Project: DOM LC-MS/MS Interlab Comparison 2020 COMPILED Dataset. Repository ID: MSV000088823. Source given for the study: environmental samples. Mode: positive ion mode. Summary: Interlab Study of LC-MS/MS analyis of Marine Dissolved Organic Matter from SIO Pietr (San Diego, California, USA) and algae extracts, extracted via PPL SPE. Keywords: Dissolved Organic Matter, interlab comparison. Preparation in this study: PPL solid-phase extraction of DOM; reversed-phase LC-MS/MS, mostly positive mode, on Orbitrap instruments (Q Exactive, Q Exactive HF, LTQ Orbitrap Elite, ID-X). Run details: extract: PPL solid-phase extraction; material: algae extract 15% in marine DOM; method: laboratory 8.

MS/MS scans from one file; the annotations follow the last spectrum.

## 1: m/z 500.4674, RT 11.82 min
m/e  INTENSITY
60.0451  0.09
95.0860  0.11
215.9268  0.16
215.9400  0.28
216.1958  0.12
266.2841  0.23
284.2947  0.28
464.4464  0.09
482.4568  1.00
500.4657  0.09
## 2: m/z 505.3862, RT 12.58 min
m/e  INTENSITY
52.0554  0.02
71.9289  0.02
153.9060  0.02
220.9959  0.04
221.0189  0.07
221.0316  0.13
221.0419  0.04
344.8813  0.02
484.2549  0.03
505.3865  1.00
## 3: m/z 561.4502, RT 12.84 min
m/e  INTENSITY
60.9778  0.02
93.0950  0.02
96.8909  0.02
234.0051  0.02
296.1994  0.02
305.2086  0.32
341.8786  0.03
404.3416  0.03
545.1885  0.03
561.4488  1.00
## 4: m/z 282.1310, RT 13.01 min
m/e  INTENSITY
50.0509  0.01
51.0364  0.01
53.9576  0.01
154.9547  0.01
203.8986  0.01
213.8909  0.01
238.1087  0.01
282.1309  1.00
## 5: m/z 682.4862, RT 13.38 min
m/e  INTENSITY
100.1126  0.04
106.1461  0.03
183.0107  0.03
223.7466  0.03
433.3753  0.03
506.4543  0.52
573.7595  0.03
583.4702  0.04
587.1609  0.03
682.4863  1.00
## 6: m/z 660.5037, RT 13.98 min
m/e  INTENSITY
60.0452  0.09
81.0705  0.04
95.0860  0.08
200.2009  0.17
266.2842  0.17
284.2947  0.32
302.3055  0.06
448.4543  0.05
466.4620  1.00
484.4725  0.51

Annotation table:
1 (500.4674): Composition C30H62NO4+; not identified further. Likely class: Sphingolipids.
Annotated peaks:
60.0451: C2H6NO+
95.0860: C7H11+
216.1958: C12H26NO2+
266.2841: C18H36N+
284.2947: C18H38NO+
464.4464: C30H58NO2+
482.4568: C30H60NO3+
500.4657: C30H62NO4+ precursor
2 (505.3862): No confident match or formula.
3 (561.4502): Not annotated.
4 (282.1310): No confident match or formula.
5 (682.4862): C36H69NNaO9+; most likely C36H69NO9 as [M+Na]+. No structure assigned. Likely class: Sphingolipids. Another ion of the same compound would help confirm this.
Annotated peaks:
100.1126: C6H14N+
506.4543: C30H61NNaO3+
682.4863: C36H69NNaO9+ precursor
6 (660.5037): C36H70NO9+; most likely C36H69NO9 as [M+H]+. No structure assigned. Likely class: Sphingolipids.
Possible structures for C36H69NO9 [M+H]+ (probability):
20% CCCCCCCCCCCCCCCC(O)C(COC1OC(C(=O)O)C(O)C(O)C1O)NC(=O)CCCCCCCCCCC (in silico)
80% something else
Annotated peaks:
60.0452: C2H6NO+
81.0705: C6H9+
95.0860: C7H11+
200.2009: C12H26NO+
266.2842: C18H36N+
284.2947: C18H38NO+
302.3055: C18H40NO2+
466.4620: C30H60NO2+
484.4725: C30H62NO3+
